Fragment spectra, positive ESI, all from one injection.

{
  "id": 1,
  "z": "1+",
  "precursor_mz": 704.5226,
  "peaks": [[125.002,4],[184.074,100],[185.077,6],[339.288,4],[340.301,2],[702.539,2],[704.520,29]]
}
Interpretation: Lipid: PC 30:1 (C38H74NO8P, [M+H]+). Eluted at 12.8 min.

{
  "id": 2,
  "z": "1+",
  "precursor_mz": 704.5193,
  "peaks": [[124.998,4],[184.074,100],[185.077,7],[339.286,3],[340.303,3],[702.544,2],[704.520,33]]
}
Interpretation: phosphatidylcholine; PC 30:1; C38H74NO8P; [M+H]+. Eluted at 13.4 min.

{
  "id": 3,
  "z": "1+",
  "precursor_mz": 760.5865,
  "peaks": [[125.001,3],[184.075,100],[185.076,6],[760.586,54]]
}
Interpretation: Ion C42H83NO8P+, likely [M+H]+ of C42H82NO8P; structure open. Likely class: Glycerophospholipids. Confidence 0.96. Eluted at 13.4 min.

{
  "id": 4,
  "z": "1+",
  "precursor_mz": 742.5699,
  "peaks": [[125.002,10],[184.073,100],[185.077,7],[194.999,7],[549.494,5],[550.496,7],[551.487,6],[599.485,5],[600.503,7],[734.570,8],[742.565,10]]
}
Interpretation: Ion C42H81NO7P+, likely [M+H]+ of C42H80NO7P; structure open. Likely class: Glycerophospholipids. Confidence 0.94. Eluted at 12.8 min.
Assigned peaks: m/z 550.496 C31H69NO4P+

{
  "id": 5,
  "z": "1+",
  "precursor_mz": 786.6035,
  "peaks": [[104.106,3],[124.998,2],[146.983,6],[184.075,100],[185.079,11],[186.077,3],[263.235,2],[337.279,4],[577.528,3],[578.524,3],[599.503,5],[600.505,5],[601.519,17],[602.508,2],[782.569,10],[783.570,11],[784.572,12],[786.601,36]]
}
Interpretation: Composition C44H85NO8P+; not identified further. Confidence 1.00. Eluted at 12.9 min.
Assigned peaks: m/z 786.601 C44H85NO8P+ (precursor); m/z 601.519 C39H69O4+; m/z 146.983 C4H4O4P+

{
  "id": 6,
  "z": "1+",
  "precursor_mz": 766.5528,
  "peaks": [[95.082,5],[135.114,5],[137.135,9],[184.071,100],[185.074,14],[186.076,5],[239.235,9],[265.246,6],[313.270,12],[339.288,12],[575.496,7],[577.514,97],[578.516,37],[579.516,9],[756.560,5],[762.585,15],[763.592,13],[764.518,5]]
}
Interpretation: Composition C40H81NO10P+; not identified further. Likely class: Glycerophospholipids. Confidence 0.95. Eluted at 13.6 min.
Assigned peaks: m/z 339.288 C21H39O3+; m/z 239.235 C16H31O+

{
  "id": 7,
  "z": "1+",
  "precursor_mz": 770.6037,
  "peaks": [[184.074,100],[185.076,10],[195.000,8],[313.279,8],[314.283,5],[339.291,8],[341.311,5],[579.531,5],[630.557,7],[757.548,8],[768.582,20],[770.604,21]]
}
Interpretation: [M+H]+ of PC O-36:3, C44H84NO7P (rule-based lipid annotation). Eluted at 13.2 min.
Assigned peaks: m/z 770.604 C44H85NO7P+ (precursor); m/z 630.557 C37H77NO4P+; m/z 339.291 C21H39O3+; m/z 314.283 C22H36N+

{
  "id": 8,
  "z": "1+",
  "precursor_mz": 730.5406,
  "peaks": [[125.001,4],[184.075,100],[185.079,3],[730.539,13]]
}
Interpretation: phosphatidylcholine; PC 32:2; C40H76NO8P; [M+H]+. Eluted at 13.6 min.

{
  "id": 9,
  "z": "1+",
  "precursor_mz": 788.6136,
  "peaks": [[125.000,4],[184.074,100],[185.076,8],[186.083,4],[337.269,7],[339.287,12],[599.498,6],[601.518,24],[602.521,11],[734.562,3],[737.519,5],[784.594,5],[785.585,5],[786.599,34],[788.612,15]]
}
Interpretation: phosphatidylcholine; PC 36:1; C44H86NO8P; [M+H]+. Eluted at 12.8 min.
Assigned peaks: m/z 788.612 C44H87NO8P+ (precursor); m/z 339.287 C21H39O3+

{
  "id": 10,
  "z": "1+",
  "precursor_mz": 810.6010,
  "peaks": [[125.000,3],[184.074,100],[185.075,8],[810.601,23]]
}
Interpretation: Ion C46H85NO8P+, likely [M+H]+ of C46H84NO8P; structure open. Likely class: Glycerophospholipids. Confidence 0.97. Eluted at 13.0 min.

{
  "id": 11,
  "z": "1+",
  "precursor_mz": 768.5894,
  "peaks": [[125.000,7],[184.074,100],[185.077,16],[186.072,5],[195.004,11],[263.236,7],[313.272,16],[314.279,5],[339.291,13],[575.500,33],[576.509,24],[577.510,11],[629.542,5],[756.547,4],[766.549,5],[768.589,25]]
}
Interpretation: ether phosphatidylcholine; PC O-36:4; C44H82NO7P; [M+H]+. Eluted at 12.9 min.
Assigned peaks: m/z 768.589 C44H83NO7P+ (precursor); m/z 576.509 C33H71NO4P+; m/z 339.291 C21H39O3+; m/z 313.272 C19H37O3+; m/z 263.236 C18H31O+; m/z 195.004 C5H8O6P+

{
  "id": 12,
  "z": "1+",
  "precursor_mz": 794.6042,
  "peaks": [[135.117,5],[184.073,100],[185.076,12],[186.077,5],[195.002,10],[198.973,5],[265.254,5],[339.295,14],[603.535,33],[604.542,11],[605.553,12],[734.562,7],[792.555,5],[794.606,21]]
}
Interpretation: Level 3: PC O-38:5 | C46H84NO7P | [M+H]+. Eluted at 13.7 min.
Assigned peaks: m/z 794.606 C46H85NO7P+ (precursor); m/z 605.553 C39H73O4+; m/z 604.542 C35H75NO4P+; m/z 603.535 C39H71O4+; m/z 265.254 C18H33O+; m/z 135.117 C10H15+

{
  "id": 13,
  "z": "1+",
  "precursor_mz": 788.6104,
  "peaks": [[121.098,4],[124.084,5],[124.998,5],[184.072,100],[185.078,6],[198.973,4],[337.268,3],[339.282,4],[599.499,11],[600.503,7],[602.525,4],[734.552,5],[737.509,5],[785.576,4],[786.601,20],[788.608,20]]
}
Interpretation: Ion C44H87NO8P+, likely [M+H]+ of C44H86NO8P; structure open. Confidence 0.92. Eluted at 12.7 min.

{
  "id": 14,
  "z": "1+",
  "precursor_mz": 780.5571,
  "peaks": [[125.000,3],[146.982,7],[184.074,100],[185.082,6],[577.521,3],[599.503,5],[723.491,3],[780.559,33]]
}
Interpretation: Ion C44H79NO8P+, likely [M+H]+ of C44H78NO8P; structure open. Likely class: Glycerophospholipids. Confidence 0.98. Eluted at 12.9 min.
Assigned peaks: m/z 780.559 C44H79NO8P+ (precursor); m/z 599.503 C39H67O4+

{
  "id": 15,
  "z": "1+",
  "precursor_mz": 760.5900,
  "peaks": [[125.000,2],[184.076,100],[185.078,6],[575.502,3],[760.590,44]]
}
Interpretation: Ion C42H83NO8P+, likely [M+H]+ of C42H82NO8P; structure open. Likely class: Glycerophospholipids. Confidence 0.98. Eluted at 12.9 min.

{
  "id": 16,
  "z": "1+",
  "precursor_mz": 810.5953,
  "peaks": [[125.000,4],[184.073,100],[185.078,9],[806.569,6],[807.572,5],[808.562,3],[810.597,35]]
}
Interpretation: Ion C46H85NO8P+, likely [M+H]+ of C46H84NO8P; structure open. Likely class: Glycerophospholipids. Confidence 0.98. Eluted at 13.5 min.

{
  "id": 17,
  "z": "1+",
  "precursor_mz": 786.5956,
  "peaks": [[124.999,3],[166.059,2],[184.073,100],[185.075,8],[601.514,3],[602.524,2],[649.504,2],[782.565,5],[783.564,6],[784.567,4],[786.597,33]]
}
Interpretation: Composition C44H85NO8P+; not identified further. Likely class: Glycerophospholipids. Confidence 1.00. Eluted at 13.5 min.

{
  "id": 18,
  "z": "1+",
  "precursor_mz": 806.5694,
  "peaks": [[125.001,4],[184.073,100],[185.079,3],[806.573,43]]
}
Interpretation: Ion C46H81NO8P+, likely [M+H]+ of C46H80NO8P; structure open. Likely class: Glycerophospholipids. Confidence 0.90. Eluted at 13.5 min.

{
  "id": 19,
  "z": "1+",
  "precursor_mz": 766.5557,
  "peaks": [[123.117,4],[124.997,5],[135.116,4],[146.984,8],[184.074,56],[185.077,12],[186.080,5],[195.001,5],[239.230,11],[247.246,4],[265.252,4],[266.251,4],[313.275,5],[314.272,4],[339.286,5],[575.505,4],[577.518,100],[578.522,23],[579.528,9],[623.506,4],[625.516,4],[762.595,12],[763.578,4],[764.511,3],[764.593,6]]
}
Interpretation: Composition C40H81NO10P+; not identified further. Likely class: Glycerophospholipids. Confidence 0.95. Eluted at 13.6 min.
Assigned peaks: m/z 577.518 C37H69O4+; m/z 313.275 C19H37O3+; m/z 146.984 C4H4O4P+; m/z 135.116 C10H15+

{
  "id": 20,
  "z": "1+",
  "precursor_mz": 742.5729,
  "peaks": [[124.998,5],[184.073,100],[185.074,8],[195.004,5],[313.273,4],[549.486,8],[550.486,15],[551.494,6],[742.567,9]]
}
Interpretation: Composition C40H82NNaO7P+; not identified further. Likely class: Glycerophospholipids. Another ion of the same compound would help confirm this. Confidence 0.93. Eluted at 12.5 min.
Assigned peaks: m/z 742.567 C40H82NNaO7P+ (precursor); m/z 550.486 C34H64NO4+; m/z 313.273 C19H37O3+

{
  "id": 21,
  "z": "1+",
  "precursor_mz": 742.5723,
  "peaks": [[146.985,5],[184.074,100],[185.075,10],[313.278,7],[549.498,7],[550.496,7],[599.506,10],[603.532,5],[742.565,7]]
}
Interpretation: Composition C40H82NNaO7P+; not identified further. Another ion of the same compound would help confirm this. Confidence 0.94. Eluted at 13.0 min.
Assigned peaks: m/z 742.565 C40H82NNaO7P+ (precursor); m/z 146.985 C4H4O4P+

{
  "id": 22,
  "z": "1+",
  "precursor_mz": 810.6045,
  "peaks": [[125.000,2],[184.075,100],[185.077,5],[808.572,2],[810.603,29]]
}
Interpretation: phosphatidylcholine; PC 38:4; C46H84NO8P; [M+H]+. Eluted at 13.0 min.

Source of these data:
Species: Homo sapiens
Instrument: maXis
Preparation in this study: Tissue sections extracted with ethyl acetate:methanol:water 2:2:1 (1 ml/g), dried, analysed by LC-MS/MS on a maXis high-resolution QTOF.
Clinical group: cystic fibrosis
Extract: ethyl acetate:methanol:water 2:2:1
Material: lung tissue
Project: Cystic Fibrosis Human lung tissue
Keywords: cystic fibrosis, human tissue, lung
